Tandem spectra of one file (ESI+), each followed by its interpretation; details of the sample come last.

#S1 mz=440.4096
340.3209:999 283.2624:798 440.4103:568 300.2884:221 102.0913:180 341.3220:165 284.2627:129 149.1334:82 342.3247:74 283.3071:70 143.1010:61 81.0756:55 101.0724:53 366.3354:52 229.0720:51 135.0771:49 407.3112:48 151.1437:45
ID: Likely formula C27H53NO3 ([M+H]+, ion C27H54NO3+). Retention time: 7.1 min.
Possible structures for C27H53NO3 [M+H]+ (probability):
CCCCCCCCCCCCCCCC(=O)OCCN1C(C)(C)CC(O)CC1(C)C (in silico): 0.21
none of these: 0.79
Assigned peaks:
440.4103 C27H54NO3+ (precursor)
366.3354 C23H44NO2+ loss of C4H10O
340.3209 C21H42NO2+ loss of C6H12O
300.2884 C18H38NO2+ loss of C9H16O
283.2624 C18H35O2+ loss of C9H19NO
149.1334 C11H17+
102.0913 C5H12NO+

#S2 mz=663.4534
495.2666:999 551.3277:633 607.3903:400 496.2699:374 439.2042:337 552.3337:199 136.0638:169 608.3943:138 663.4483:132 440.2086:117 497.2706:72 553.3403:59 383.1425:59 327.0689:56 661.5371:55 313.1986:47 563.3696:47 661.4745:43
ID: [M+H]+ of C42H63O4P. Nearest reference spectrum Tris(2,4-di-tert-butylphenyl)phosphate, CC(C)(C)c1ccc(OP(=O)(Oc2ccc(C(C)(C)C)cc2C(C)(C)C)Oc2ccc(C(C)(C)C)cc2C(C)(C)C)c(C(C)(C)C)c1; the fit is partial, so an isomer is as likely. (Organic acids and derivatives / Organic phosphoric acids and derivatives). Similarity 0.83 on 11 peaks. Retention time: 11.4 min.
Assigned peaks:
663.4483 C42H64O4P+ (precursor)
607.3903 C38H56O4P+ loss of C4H8
553.3403 C34H50O4P+ loss of C8H14
551.3277 C34H48O4P+ loss of C8H16
495.2666 C30H40O4P+ loss of C12H24
439.2042 C26H32O4P+
383.1425 C22H24O4P+

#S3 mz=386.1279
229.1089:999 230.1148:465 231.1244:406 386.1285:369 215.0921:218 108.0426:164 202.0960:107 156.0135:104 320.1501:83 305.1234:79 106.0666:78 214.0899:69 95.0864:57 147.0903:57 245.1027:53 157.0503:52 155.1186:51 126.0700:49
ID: Likely formula C18H19N5O3S ([M+H]+, ion C18H20N5O3S+). Retention time: 5.5 min.
Assigned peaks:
386.1285 C18H20N5O3S+ (precursor)
320.1501 C18H18N5O+ loss of H2O2S
245.1027 C12H13N4O2+ loss of C6H7NOS
231.1244 C12H15N4O+ loss of C6H5NO2S
229.1089 C12H13N4O+ loss of C6H7NO2S
215.0921 C11H11N4O+ loss of C7H9NO2S
214.0899 C10H16NO2S+ loss of C8H4N4O
157.0503 C8H5N4+
155.1186 C8H15N2O+
106.0666 C7H8N+
95.0864 C7H11+

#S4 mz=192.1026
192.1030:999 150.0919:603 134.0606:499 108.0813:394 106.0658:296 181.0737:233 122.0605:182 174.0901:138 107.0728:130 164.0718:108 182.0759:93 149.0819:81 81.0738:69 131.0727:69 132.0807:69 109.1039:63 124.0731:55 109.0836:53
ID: Ion formula C11H14NO2+; adduct and structure open. Retention time: 2.4 min.
Assigned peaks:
192.1030 C11H14NO2+ (precursor)
174.0901 C11H12NO+ loss of H2O
164.0718 C9H10NO2+ loss of C2H4
150.0919 C9H12NO+ loss of C2H2O
134.0606 C8H8NO+ loss of C3H6O
132.0807 C9H10N+ loss of C2H4O2
122.0605 C7H8NO+ loss of C4H6O
108.0813 C7H10N+ loss of C4H4O2
106.0658 C7H8N+ loss of C4H6O2

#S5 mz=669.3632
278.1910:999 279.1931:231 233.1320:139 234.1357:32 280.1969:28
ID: Ion formula C42H50N2NaO4+; adduct and structure open. Retention time: 4.7 min.
Possible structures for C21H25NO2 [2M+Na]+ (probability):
CN(C)CCCC1(OC=O)c2ccccc2CCc2ccccc21 (in silico): 0.15
none of these: 0.85

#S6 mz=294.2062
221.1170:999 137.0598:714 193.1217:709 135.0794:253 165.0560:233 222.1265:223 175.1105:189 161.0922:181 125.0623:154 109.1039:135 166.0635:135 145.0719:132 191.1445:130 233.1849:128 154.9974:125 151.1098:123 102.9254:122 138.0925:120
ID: Likely formula C17H27NO3 ([M+H]+, ion C17H28NO3+). Retention time: 6.5 min.
Assigned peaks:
221.1170 C13H17O3+ loss of C4H11N
193.1217 C12H17O2+ loss of C5H11NO
191.1445 C13H19O+ loss of C4H9NO2
175.1105 C12H15O+ loss of C5H13NO2
165.0560 C9H9O3+ loss of C8H19N
138.0925 C8H12NO+ loss of C9H16O2
137.0598 C8H9O2+ loss of C9H19NO
135.0794 C9H11O+ loss of C8H17NO2

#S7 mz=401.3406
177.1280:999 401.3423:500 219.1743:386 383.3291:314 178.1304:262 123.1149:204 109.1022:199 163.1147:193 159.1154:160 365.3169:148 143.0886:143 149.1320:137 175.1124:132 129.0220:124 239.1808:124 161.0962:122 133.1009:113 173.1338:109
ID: Ion formula C27H45O2+; adduct and structure open. Retention time: 8.1 min.
Possible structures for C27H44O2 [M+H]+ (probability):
7alpha-Hydroxy-4-cholesten-3-one, CC(C)CCCC(C)C1CCC2C3C(O)C=C4CC(=O)CCC4(C)C3CCC12C: 0.20
alfacalcidol, C=C1C(=CC=C2CCCC3(C)C2CCC3C(C)CCCC(C)C)CC(O)CC1O: 0.12
none of these: 0.68
Assigned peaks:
401.3423 C27H45O2+ (precursor)
383.3291 C27H43O+ loss of H2O
219.1743 C15H23O+ loss of C12H22O
177.1280 C12H17O+
175.1124 C12H15O+
173.1338 C13H17+
161.0962 C11H13O+
149.1320 C11H17+
133.1009 C10H13+
109.1022 C8H13+

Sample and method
Instrument: maXis
This injection: run type: blank; method: RPLC positive mode, maXis impact HD
Study: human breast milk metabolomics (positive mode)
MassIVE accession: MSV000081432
